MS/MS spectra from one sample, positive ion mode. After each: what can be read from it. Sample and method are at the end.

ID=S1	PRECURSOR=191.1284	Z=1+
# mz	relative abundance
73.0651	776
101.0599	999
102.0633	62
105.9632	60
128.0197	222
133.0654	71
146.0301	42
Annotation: C9H19O4+; most likely C9H18O4 as [M+H]+. No structure assigned. (p = 0.95). RT = 163 s.
Peaks:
101.0599 C5H9O2+
73.0651 C4H9O+
Possible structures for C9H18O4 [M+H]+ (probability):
1-(1-methoxypropan-2-yloxy)propan-2-yl acetate, COCC(C)OCC(C)OC(C)=O, p=0.35
something else, p=0.65

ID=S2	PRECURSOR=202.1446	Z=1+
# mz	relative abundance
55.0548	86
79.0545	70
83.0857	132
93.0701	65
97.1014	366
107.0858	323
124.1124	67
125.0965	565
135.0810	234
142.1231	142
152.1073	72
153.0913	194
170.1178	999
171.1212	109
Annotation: C10H20NO3+; most likely C10H19NO3 as [M+H]+. No structure assigned. Likely class: Fatty Acyls. (p = 0.98). RT = 169 s.
Peaks:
170.1178 C9H16NO2+
153.0913 C9H13O2+
152.1073 C9H14NO+
142.1231 C8H16NO+
135.0810 C9H11O+
125.0965 C8H13O+
124.1124 C8H14N+
107.0858 C8H11+
97.1014 C7H13+
93.0701 C7H9+
83.0857 C6H11+
79.0545 C6H7+
55.0548 C4H7+
Possible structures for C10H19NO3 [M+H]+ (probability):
methyl 9-amino-9-oxononanoate, COC(=O)CCCCCCCC(N)=O, p=0.42
10-amino-10-oxodecanoic acid, NC(=O)CCCCCCCCC(=O)O, p=0.03
8-amino-3,6-dimethyl-8-oxooctanoic acid, CC(CCC(C)CC(=O)O)CC(N)=O, p=0.03
something else, p=0.52

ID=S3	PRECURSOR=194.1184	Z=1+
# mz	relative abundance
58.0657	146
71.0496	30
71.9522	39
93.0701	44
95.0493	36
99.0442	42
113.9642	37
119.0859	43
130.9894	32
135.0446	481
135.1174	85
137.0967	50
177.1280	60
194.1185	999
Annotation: Ion formula C11H16NO2+; adduct and structure open. (p = 1.00). RT = 172 s.
Peaks:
194.1185 C11H16NO2+ precursor
137.0967 C9H13O+
135.1174 C10H15+
135.0446 C8H7O2+
119.0859 C9H11+
99.0442 C5H7O2+
95.0493 C6H7O+
93.0701 C7H9+
71.0496 C4H7O+
58.0657 C3H8N+
Possible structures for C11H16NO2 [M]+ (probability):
(4-carboxyphenyl)methyl-trimethylazanium, C[N+](C)(C)Cc1ccc(C(=O)O)cc1, p=0.30
something else, p=0.70

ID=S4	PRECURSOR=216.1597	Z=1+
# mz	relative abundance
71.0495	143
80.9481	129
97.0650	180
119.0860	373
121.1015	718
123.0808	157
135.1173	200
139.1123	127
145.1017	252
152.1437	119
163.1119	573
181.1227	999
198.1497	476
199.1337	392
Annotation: Ion formula C11H22NO3+; adduct and structure open. (p = 1.00). RT = 177 s.
Peaks:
199.1337 C11H19O3+
198.1497 C11H20NO2+
181.1227 C11H17O2+
163.1119 C11H15O+
152.1437 C10H18N+
145.1017 C11H13+
139.1123 C9H15O+
135.1173 C10H15+
123.0808 C8H11O+
121.1015 C9H13+
119.0860 C9H11+
97.0650 C6H9O+
71.0495 C4H7O+

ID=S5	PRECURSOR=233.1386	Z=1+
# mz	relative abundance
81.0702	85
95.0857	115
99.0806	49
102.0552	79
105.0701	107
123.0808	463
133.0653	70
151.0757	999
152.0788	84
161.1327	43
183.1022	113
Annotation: C11H21O5+; most likely C11H20O5 as [M+H]+. No structure assigned. (p = 0.94). RT = 184 s.
Peaks:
183.1022 C10H15O3+
151.0757 C9H11O2+
133.0653 C9H9O+
123.0808 C8H11O+
105.0701 C8H9+
99.0806 C6H11O+
95.0857 C7H11+
81.0702 C6H9+

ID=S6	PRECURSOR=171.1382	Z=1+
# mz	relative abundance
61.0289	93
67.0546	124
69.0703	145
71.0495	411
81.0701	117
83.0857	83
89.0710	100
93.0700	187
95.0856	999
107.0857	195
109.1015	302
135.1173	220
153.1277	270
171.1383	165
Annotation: Ion formula C10H19O2+; adduct and structure open. (p = 1.00). RT = 188 s.
Peaks:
171.1383 C10H19O2+ precursor
153.1277 C10H17O+
135.1173 C10H15+
109.1015 C8H13+
107.0857 C8H11+
95.0856 C7H11+
93.0700 C7H9+
83.0857 C6H11+
81.0701 C6H9+
71.0495 C4H7O+
69.0703 C5H9+
67.0546 C5H7+
61.0289 C2H5O2+

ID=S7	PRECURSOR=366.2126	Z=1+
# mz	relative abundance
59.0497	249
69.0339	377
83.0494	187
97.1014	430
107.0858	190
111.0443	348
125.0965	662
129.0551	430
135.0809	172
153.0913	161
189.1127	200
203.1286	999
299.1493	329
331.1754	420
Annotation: C16H32NO8+; most likely C16H28O8 as [M+NH4]+. No structure assigned. (p = 0.99). RT = 188 s.
Peaks:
331.1754 C16H27O7+
299.1493 C15H23O6+
203.1286 C10H19O4+
189.1127 C9H17O4+
153.0913 C9H13O2+
135.0809 C9H11O+
129.0551 C6H9O3+
125.0965 C8H13O+
111.0443 C6H7O2+
107.0858 C8H11+
97.1014 C7H13+
83.0494 C5H7O+
69.0339 C4H5O+
59.0497 C3H7O+

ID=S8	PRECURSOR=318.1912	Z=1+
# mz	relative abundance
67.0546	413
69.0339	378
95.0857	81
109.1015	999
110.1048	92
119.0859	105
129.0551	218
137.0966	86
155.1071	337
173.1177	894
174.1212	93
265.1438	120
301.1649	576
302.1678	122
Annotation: C15H28NO6+; most likely C15H24O6 as [M+NH4]+. No structure assigned. (p = 0.99). RT = 188 s.
Peaks:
301.1649 C15H25O6+
265.1438 C15H21O4+
173.1177 C9H17O3+
155.1071 C9H15O2+
137.0966 C9H13O+
129.0551 C6H9O3+
119.0859 C9H11+
109.1015 C8H13+
95.0857 C7H11+
69.0339 C4H5O+
67.0546 C5H7+

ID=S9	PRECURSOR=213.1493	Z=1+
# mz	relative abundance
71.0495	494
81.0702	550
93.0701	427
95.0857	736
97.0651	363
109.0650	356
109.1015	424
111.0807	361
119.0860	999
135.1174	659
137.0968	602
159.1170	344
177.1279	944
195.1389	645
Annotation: Ion formula C12H21O3+; adduct and structure open. (p = 1.00). RT = 191 s.
Peaks:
195.1389 C12H19O2+
177.1279 C12H17O+
159.1170 C12H15+
137.0968 C9H13O+
135.1174 C10H15+
119.0860 C9H11+
111.0807 C7H11O+
109.1015 C8H13+
109.0650 C7H9O+
97.0651 C6H9O+
95.0857 C7H11+
93.0701 C7H9+
81.0702 C6H9+
71.0495 C4H7O+

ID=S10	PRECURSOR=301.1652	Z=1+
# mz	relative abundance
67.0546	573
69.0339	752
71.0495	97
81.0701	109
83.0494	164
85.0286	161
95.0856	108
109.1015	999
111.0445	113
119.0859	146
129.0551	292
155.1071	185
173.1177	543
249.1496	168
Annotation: Ion formula C15H25O6+; adduct and structure open. (p = 0.97). RT = 192 s.
Peaks:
173.1177 C9H17O3+
155.1071 C9H15O2+
129.0551 C6H9O3+
119.0859 C9H11+
111.0445 C6H7O2+
109.1015 C8H13+
95.0856 C7H11+
85.0286 C4H5O2+
83.0494 C5H7O+
81.0701 C6H9+
71.0495 C4H7O+
69.0339 C4H5O+
67.0546 C5H7+

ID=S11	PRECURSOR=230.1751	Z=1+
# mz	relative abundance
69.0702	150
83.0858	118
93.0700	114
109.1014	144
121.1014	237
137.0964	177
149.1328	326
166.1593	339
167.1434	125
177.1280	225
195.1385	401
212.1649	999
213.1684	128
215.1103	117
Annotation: C12H24NO3+; most likely C12H23NO3 as [M+H]+. No structure assigned. Likely class: Fatty Acyls. (p = 0.93). RT = 201 s.
Peaks:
212.1649 C12H22NO2+
195.1385 C12H19O2+
177.1280 C12H17O+
167.1434 C11H19O+
166.1593 C11H20N+
149.1328 C11H17+
137.0964 C9H13O+
121.1014 C9H13+
109.1014 C8H13+
93.0700 C7H9+
83.0858 C6H11+
69.0702 C5H9+
Possible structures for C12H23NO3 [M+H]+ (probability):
12-amino-12-oxododecanoic acid, NC(=O)CCCCCCCCCCC(=O)O (in silico), p=0.21
something else, p=0.79

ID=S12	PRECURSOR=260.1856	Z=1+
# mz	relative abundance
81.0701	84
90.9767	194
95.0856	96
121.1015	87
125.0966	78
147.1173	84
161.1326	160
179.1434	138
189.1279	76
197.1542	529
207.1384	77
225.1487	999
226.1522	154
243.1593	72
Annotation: C13H26NO4+; most likely C13H22O4 as [M+NH4]+. No structure assigned. (p = 0.97). RT = 203 s.
Peaks:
243.1593 C13H23O4+
225.1487 C13H21O3+
207.1384 C13H19O2+
197.1542 C12H21O2+
189.1279 C13H17O+
179.1434 C12H19O+
161.1326 C12H17+
147.1173 C11H15+
125.0966 C8H13O+
121.1015 C9H13+
95.0856 C7H11+
81.0701 C6H9+

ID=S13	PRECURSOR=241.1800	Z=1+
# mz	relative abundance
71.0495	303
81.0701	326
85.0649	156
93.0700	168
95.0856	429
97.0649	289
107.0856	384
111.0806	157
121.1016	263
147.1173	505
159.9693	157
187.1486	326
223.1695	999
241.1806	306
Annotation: C14H25O3+; most likely C14H24O3 as [M+H]+. No structure assigned. (p = 0.76). RT = 215 s.
Peaks:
241.1806 C14H25O3+ precursor
223.1695 C14H23O2+
187.1486 C14H19+
147.1173 C11H15+
121.1016 C9H13+
111.0806 C7H11O+
107.0856 C8H11+
97.0649 C6H9O+
95.0856 C7H11+
93.0700 C7H9+
85.0649 C5H9O+
81.0701 C6H9+
71.0495 C4H7O+

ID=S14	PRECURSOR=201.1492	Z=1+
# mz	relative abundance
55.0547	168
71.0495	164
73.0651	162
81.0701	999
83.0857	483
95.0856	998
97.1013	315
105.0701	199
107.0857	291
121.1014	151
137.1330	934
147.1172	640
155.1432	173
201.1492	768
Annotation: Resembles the [M+H-H2O]+ spectrum of Brassylic acid (O=C(O)CCCCCCCCCCCC(=O)O, m/z 227.1642); the precursor differs by -C2H2. That gives C11H21O3+. The formula is firmer than the structure. RT = 217 s.
Peaks:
201.1492 C11H21O3+ precursor
155.1432 C10H19O+
147.1172 C11H15+
137.1330 C10H17+
121.1014 C9H13+
107.0857 C8H11+
105.0701 C8H9+
97.1013 C7H13+
95.0856 C7H11+
83.0857 C6H11+
81.0701 C6H9+
73.0651 C4H9O+
71.0495 C4H7O+
55.0547 C4H7+

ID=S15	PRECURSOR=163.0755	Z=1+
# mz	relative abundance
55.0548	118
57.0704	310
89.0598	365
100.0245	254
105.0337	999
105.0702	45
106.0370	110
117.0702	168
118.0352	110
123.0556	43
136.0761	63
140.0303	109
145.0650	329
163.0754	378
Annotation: Ion formula C10H11O2+; adduct and structure open. (p = 1.00). RT = 218 s.
Peaks:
163.0754 C10H11O2+ precursor
145.0650 C10H9O+
117.0702 C9H9+
105.0702 C8H9+
105.0337 C7H5O+
55.0548 C4H7+
Possible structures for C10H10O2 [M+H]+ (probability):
Benzoylacetone, CC(=O)CC(=O)c1ccccc1, p=0.18
something else, p=0.82

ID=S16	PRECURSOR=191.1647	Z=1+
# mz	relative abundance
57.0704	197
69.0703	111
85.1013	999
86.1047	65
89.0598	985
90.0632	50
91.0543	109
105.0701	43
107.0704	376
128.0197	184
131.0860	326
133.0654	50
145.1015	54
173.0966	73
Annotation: C10H23O3+; most likely C10H22O3 as [M+H]+. No structure assigned. Likely class: Organooxygen compounds. (p = 0.97). RT = 218 s.
Peaks:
107.0704 C4H11O3+
89.0598 C4H9O2+
85.1013 C6H13+
69.0703 C5H9+
57.0704 C4H9+
Possible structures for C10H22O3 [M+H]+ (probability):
2-[2-(4-methylpentoxy)ethoxy]ethanol, CC(C)CCCOCCOCCO, p=0.07
2-[2-(Hexyloxy)ethoxy]ethanol, CCCCCCOCCOCCO, p=0.06
something else, p=0.87

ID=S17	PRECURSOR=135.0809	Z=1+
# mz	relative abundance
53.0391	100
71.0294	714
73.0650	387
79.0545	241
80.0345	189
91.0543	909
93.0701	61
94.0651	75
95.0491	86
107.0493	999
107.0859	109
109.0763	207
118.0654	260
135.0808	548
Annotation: Ion formula C9H11O+; adduct and structure open. (p = 1.00). RT = 219 s.
Peaks:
135.0808 C9H11O+ precursor
107.0859 C8H11+
107.0493 C7H7O+
95.0491 C6H7O+
93.0701 C7H9+
91.0543 C7H7+
79.0545 C6H7+
53.0391 C4H5+

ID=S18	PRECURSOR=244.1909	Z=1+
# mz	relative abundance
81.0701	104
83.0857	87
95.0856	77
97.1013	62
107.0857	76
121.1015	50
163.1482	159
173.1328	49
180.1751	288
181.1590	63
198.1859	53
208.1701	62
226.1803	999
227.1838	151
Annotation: C13H26NO3+; most likely C13H25NO3 as [M+H]+. No structure assigned. Likely class: Fatty Acyls. (p = 0.98). RT = 220 s.
Peaks:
226.1803 C13H24NO2+
208.1701 C13H22NO+
198.1859 C12H24NO+
181.1590 C12H21O+
180.1751 C12H22N+
173.1328 C13H17+
163.1482 C12H19+
121.1015 C9H13+
107.0857 C8H11+
97.1013 C7H13+
95.0856 C7H11+
83.0857 C6H11+
81.0701 C6H9+
Possible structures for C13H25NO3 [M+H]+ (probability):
13-amino-13-oxotridecanoic acid, NC(=O)CCCCCCCCCCCC(=O)O (in silico), p=0.21
something else, p=0.79

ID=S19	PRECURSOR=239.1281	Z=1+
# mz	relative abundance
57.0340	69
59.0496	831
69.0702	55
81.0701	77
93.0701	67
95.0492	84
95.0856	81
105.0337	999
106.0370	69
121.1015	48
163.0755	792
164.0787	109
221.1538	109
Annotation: C13H19O4+; most likely C13H18O4 as [M+H]+. No structure assigned. Likely class: Benzene and substituted derivatives. (p = 0.91). RT = 221 s.
Peaks:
163.0755 C10H11O2+
121.1015 C9H13+
105.0337 C7H5O+
95.0856 C7H11+
95.0492 C6H7O+
93.0701 C7H9+
81.0701 C6H9+
69.0702 C5H9+
59.0496 C3H7O+
57.0340 C3H5O+

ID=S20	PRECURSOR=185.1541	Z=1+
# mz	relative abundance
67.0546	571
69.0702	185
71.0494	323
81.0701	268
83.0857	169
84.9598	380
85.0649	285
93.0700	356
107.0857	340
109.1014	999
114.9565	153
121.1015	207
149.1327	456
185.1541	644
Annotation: Ion formula C11H21O2+; adduct and structure open. (p = 1.00). RT = 221 s.
Peaks:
185.1541 C11H21O2+ precursor
149.1327 C11H17+
121.1015 C9H13+
109.1014 C8H13+
107.0857 C8H11+
93.0700 C7H9+
85.0649 C5H9O+
83.0857 C6H11+
81.0701 C6H9+
71.0494 C4H7O+
69.0702 C5H9+
67.0546 C5H7+
Possible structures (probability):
undecane-2,10-dione, CC(=O)CCCCCCCC(C)=O as [M+H]+, p=0.11
4,6-dihydroxy-9-methyldecan-2-one, CC(=O)CC(O)CC(O)CCC(C)C as [M+H-H2O]+, p=0.04
something else, p=0.85

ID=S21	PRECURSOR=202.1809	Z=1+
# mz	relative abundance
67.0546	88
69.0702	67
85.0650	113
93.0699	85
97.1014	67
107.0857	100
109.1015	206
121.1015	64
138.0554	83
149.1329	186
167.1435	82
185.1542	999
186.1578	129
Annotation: Ion formula C11H24NO2+; adduct and structure open. (p = 0.92). RT = 224 s.
Peaks:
185.1542 C11H21O2+
167.1435 C11H19O+
149.1329 C11H17+
121.1015 C9H13+
109.1015 C8H13+
107.0857 C8H11+
97.1014 C7H13+
93.0699 C7H9+
85.0650 C5H9O+
69.0702 C5H9+
67.0546 C5H7+

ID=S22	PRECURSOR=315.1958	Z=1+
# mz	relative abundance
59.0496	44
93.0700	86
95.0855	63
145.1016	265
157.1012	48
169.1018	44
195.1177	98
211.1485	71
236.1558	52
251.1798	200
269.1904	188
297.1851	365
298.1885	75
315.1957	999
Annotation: Ion formula C20H27O3+; adduct and structure open. Likely class: Prenol lipids. (p = 1.00). RT = 224 s.
Peaks:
315.1957 C20H27O3+ precursor
297.1851 C20H25O2+
269.1904 C19H25O+
251.1798 C19H23+
236.1558 C18H20+•
211.1485 C16H19+
195.1177 C15H15+
169.1018 C13H13+
157.1012 C12H13+
145.1016 C11H13+
95.0855 C7H11+
93.0700 C7H9+
59.0496 C3H7O+

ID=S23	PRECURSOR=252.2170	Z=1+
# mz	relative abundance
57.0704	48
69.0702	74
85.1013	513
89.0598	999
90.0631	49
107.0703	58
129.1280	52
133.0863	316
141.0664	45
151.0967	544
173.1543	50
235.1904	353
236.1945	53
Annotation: C12H30NO4+; most likely C12H26O4 as [M+NH4]+. No structure assigned. Likely class: Organooxygen compounds. (p = 0.97). RT = 225 s.
Peaks:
235.1904 C12H27O4+
173.1543 C10H21O2+
151.0967 C6H15O4+
133.0863 C6H13O3+
129.1280 C8H17O+
107.0703 C4H11O3+
89.0598 C4H9O2+
85.1013 C6H13+
69.0702 C5H9+
57.0704 C4H9+
Possible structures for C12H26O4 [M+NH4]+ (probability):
2-[2-(2-hexoxyethoxy)ethoxy]ethanol, CCCCCCOCCOCCOCCO, p=0.43
2-[2-[2-(4-methylpentoxy)ethoxy]ethoxy]ethanol, CC(C)CCCOCCOCCOCCO, p=0.16
something else, p=0.41

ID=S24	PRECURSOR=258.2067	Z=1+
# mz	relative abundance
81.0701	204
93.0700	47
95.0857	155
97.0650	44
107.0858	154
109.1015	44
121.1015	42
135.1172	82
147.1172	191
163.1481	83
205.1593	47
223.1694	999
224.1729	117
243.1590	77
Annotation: C14H28NO3+; most likely C14H24O3 as [M+NH4]+. No structure assigned. (p = 0.94). RT = 230 s.
Peaks:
223.1694 C14H23O2+
205.1593 C14H21O+
163.1481 C12H19+
147.1172 C11H15+
135.1172 C10H15+
121.1015 C9H13+
109.1015 C8H13+
107.0858 C8H11+
97.0650 C6H9O+
95.0857 C7H11+
93.0700 C7H9+
81.0701 C6H9+

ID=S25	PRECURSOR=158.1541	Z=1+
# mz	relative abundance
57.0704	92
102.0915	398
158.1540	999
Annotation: C9H20NO+; most likely C9H19NO as [M+H]+. No structure assigned. (p = 0.97). RT = 235 s.
Peaks:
158.1540 C9H20NO+ precursor
102.0915 C5H12NO+
57.0704 C4H9+

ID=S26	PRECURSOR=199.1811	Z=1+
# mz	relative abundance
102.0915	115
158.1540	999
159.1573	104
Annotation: Ion formula C11H23N2O+; adduct and structure open. (p = 0.97). RT = 236 s.
Peaks:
158.1540 C9H20NO+
102.0915 C5H12NO+

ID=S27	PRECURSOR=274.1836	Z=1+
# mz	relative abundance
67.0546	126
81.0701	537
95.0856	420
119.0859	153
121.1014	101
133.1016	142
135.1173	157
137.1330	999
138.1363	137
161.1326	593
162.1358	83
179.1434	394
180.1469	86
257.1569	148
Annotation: Ion formula C14H28NO2S+; adduct and structure open. (p = 0.96). RT = 237 s.
Peaks:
257.1569 C14H25O2S+
179.1434 C12H19O+
161.1326 C12H17+
137.1330 C10H17+
135.1173 C10H15+
133.1016 C10H13+
121.1014 C9H13+
119.0859 C9H11+
95.0856 C7H11+
81.0701 C6H9+
67.0546 C5H7+

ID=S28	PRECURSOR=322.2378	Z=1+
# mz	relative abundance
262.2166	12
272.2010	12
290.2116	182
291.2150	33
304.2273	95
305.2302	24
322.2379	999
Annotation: C19H32NO3+; most likely C19H31NO3 as [M+H]+. No structure assigned. (p = 0.96). RT = 237 s.
Peaks:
322.2379 C19H32NO3+ precursor
304.2273 C19H30NO2+
290.2116 C18H28NO2+
272.2010 C18H26NO+
262.2166 C17H28NO+
Possible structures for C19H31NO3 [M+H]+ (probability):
Penicolinate D, COC(=O)c1ccc(CCCCCCCCCCC(C)O)cn1, p=0.10
CCCCCCCCC1CCC(O)c2[nH]c(C)c(OC)c(=O)c21, p=0.03
something else, p=0.87

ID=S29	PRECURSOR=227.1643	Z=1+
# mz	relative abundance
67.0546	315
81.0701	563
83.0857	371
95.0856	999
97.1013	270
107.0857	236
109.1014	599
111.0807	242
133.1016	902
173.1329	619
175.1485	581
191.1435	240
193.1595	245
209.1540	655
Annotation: Ion formula C13H23O3+; adduct and structure open. (p = 1.00). RT = 239 s.
Peaks:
209.1540 C13H21O2+
191.1435 C13H19O+
173.1329 C13H17+
133.1016 C10H13+
111.0807 C7H11O+
109.1014 C8H13+
107.0857 C8H11+
97.1013 C7H13+
95.0856 C7H11+
83.0857 C6H11+
81.0701 C6H9+
67.0546 C5H7+

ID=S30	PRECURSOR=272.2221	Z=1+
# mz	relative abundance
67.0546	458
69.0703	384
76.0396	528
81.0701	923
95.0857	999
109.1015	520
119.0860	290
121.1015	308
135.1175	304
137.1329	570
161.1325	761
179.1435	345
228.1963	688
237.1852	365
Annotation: Ion formula C15H30NO3+; adduct and structure open. (p = 0.97). RT = 240 s.
Peaks:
237.1852 C15H25O2+
228.1963 C13H26NO2+
179.1435 C12H19O+
161.1325 C12H17+
137.1329 C10H17+
135.1175 C10H15+
121.1015 C9H13+
119.0860 C9H11+
109.1015 C8H13+
95.0857 C7H11+
81.0701 C6H9+
69.0703 C5H9+
67.0546 C5H7+

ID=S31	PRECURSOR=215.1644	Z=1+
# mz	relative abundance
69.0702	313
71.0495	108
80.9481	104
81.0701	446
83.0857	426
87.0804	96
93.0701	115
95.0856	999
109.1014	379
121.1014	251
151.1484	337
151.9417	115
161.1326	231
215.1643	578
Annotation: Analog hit: Dodecanedioic acid | O=C(O)CCCCCCCCCCC(=O)O | [M+H-H2O]+ | delta +2.0157 | +H2. Ion formula C12H23O3+. Suggests two more hydrogens (a reduced form). The scaffold is a hypothesis. RT = 243 s.
Peaks:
215.1643 C12H23O3+ precursor
161.1326 C12H17+
151.1484 C11H19+
121.1014 C9H13+
109.1014 C8H13+
95.0856 C7H11+
93.0701 C7H9+
87.0804 C5H11O+
83.0857 C6H11+
81.0701 C6H9+
71.0495 C4H7O+
69.0702 C5H9+

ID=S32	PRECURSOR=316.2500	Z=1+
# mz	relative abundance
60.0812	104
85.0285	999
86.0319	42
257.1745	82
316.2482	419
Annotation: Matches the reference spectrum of CAR 10:0: C17H33NO4, ion [M+H]+. RT = 243 s.
Peaks:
316.2482 C17H34NO4+ precursor
257.1745 C14H25O4+
85.0285 C4H5O2+
60.0812 C3H10N+

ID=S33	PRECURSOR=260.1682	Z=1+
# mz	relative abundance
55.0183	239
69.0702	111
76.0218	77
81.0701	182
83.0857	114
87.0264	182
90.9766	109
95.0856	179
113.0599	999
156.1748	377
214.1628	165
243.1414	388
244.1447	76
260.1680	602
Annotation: C13H26NO2S+; most likely C13H25NO2S as [M+H]+. No structure assigned. Likely class: Carboxylic acids and derivatives. (p = 0.99). RT = 245 s.
Peaks:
260.1680 C13H26NO2S+ precursor
243.1414 C13H23O2S+
214.1628 C12H24NS+
156.1748 C10H22N+
113.0599 C6H9O2+
95.0856 C7H11+
87.0264 C4H7S+
83.0857 C6H11+
81.0701 C6H9+
76.0218 C2H6NS+
69.0702 C5H9+
55.0183 C3H3O+
Possible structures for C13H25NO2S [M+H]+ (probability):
2-nonyl-1,3-thiazolidine-4-carboxylic acid, CCCCCCCCCC1NC(C(=O)O)CS1, p=0.43
something else, p=0.57

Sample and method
Organism: Mus musculus
Acquired on: Q Exactive
Time: 10 weeks
Material: blood plasma
Dataset: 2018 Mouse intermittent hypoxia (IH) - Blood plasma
Keywords: intermittent hypoxia, Blood plasma
